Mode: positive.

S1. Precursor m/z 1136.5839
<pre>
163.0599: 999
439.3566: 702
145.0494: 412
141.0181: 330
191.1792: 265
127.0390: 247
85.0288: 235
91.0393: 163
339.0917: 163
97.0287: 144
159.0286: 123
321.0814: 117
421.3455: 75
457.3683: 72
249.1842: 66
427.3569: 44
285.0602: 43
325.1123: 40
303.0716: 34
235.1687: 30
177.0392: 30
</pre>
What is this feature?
[M+NH4]+ of C54H86O24; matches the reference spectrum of CC1(C)CCC2(C(=O)OC3OC(CO)C(O)C(O)C3O)CCC3(C)C(=CCC4C5(C)CCC(OC6OC(C(=O)O)C(OC7OC(CO)C(O)C(O)C7O)C(OC7OC(CO)C(O)C(O)C7O)C6O)C(C)(C)C5CCC43C)C2C1. A positional isomer or stereoisomer could give the same spectrum. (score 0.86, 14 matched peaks). RT = 6.1 min.
Fragment ions: 85.0288 C4H5O2+; 97.0287 C5H5O2+; 127.0390 C6H7O3+; 141.0181 C6H5O4+; 145.0494 C6H9O4+; 159.0286 C6H7O5+; 163.0599 C6H11O5+; 191.1792 C14H23+; 285.0602 C12H13O8+; 321.0814 C12H17O10+; 325.1123 C12H21O10+; 339.0917 C12H19O11+; 439.3566 C30H47O2+

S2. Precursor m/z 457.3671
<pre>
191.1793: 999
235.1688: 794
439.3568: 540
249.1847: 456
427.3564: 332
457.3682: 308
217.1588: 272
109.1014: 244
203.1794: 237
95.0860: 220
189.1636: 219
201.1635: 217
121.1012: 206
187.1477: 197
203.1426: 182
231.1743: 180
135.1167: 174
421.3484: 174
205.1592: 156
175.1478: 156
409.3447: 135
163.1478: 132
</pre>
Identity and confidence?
Ion formula C30H49O3+; adduct and structure open. (p = 1.00). RT = 6.1 min.
Fragment ions: 95.0860 C7H11+; 109.1014 C8H13+; 121.1012 C9H13+; 135.1167 C10H15+; 163.1478 C12H19+; 175.1478 C13H19+; 187.1477 C14H19+; 189.1636 C14H21+; 191.1793 C14H23+; 201.1635 C15H21+; 203.1426 C14H19O+; 203.1794 C15H23+; 205.1592 C14H21O+; 217.1588 C15H21O+; 231.1743 C16H23O+; 235.1688 C15H23O2+; 249.1847 C16H25O2+; 427.3564 C29H47O2+ loss of CH2O; 439.3568 C30H47O2+ loss of H2O; 457.3682 precursor

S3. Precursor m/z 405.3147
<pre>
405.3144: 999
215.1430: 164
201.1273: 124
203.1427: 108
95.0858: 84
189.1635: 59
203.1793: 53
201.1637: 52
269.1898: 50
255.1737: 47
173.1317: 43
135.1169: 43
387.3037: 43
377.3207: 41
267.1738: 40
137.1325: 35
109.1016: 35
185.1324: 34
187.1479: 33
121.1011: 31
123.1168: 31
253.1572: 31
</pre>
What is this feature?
Tentative composition C29H41O+. (p = 0.84). RT = 6.1 min.
Fragment ions: 95.0858 C7H11+; 109.1016 C8H13+; 121.1011 C9H13+; 123.1168 C9H15+; 135.1169 C10H15+; 137.1325 C10H17+; 173.1317 C13H17+; 185.1324 C14H17+; 187.1479 C14H19+; 189.1635 C14H21+; 201.1273 C14H17O+; 201.1637 C15H21+; 203.1427 C14H19O+; 203.1793 C15H23+; 215.1430 C15H19O+; 255.1737 C18H23O+; 267.1738 C19H23O+; 269.1898 C19H25O+; 377.3207 C28H41+ loss of CO; 387.3037 C29H39+ loss of H2O; 405.3144 precursor

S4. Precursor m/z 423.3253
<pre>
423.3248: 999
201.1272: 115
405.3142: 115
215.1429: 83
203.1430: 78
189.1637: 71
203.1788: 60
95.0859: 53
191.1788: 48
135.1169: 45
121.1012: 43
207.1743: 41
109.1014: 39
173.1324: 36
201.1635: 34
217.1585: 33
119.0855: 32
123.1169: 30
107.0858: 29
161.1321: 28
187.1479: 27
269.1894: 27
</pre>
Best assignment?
Ion formula C29H43O2+; adduct and structure open. (p = 1.00). RT = 6.2 min.
Fragment ions: 95.0859 C7H11+; 107.0858 C8H11+; 109.1014 C8H13+; 119.0855 C9H11+; 121.1012 C9H13+; 123.1169 C9H15+; 135.1169 C10H15+; 161.1321 C12H17+; 173.1324 C13H17+; 187.1479 C14H19+; 189.1637 C14H21+; 191.1788 C14H23+; 201.1272 C14H17O+; 201.1635 C15H21+; 203.1430 C14H19O+; 203.1788 C15H23+; 207.1743 C14H23O+; 215.1429 C15H19O+; 217.1585 C15H21O+; 269.1894 C19H25O+; 405.3142 C29H41O+ loss of H2O; 423.3248 precursor

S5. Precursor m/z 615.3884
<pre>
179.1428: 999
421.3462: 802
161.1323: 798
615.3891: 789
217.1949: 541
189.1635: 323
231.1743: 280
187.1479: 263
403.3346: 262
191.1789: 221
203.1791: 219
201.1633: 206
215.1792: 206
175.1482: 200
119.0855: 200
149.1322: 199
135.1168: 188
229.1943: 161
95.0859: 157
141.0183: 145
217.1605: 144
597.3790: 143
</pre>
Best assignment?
Ion formula C36H55O8+; adduct and structure open. (p = 1.00). RT = 6.3 min.
Fragment ions: 95.0859 C7H11+; 119.0855 C9H11+; 135.1168 C10H15+; 141.0183 C6H5O4+; 149.1322 C11H17+; 161.1323 C12H17+; 175.1482 C13H19+; 179.1428 C12H19O+; 187.1479 C14H19+; 189.1635 C14H21+; 191.1789 C14H23+; 201.1633 C15H21+; 203.1791 C15H23+; 215.1792 C16H23+; 217.1949 C16H25+; 229.1943 C17H25+; 231.1743 C16H23O+; 421.3462 C30H45O+; 597.3790 C36H53O7+ loss of H2O; 615.3891 precursor

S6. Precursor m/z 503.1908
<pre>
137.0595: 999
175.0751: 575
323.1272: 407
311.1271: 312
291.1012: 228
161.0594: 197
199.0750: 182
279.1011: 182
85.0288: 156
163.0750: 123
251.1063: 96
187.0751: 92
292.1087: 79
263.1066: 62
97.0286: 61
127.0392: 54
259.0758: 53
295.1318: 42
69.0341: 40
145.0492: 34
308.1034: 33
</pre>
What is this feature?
Ion formula C26H31O10+; adduct and structure open. (p = 1.00). RT = 6.7 min.
Fragment ions: 85.0288 C4H5O2+; 97.0286 C5H5O2+; 127.0392 C6H7O3+; 137.0595 C8H9O2+; 161.0594 C10H9O2+; 163.0750 C10H11O2+; 175.0751 C11H11O2+; 187.0751 C12H11O2+; 199.0750 C13H11O2+; 251.1063 C17H15O2+; 259.0758 C18H11O2+; 263.1066 C18H15O2+; 279.1011 C18H15O3+; 291.1012 C19H15O3+; 311.1271 C19H19O4+; 323.1272 C20H19O4+

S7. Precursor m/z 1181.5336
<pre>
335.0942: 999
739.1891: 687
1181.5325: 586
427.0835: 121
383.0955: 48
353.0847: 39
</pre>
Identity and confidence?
No annotation. RT = 6.9 min

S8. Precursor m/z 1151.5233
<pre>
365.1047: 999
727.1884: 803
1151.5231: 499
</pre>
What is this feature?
No annotation. RT = 7.2 min

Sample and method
Source: Camellia japonica
Acquired on: Orbitrap Fusion
Run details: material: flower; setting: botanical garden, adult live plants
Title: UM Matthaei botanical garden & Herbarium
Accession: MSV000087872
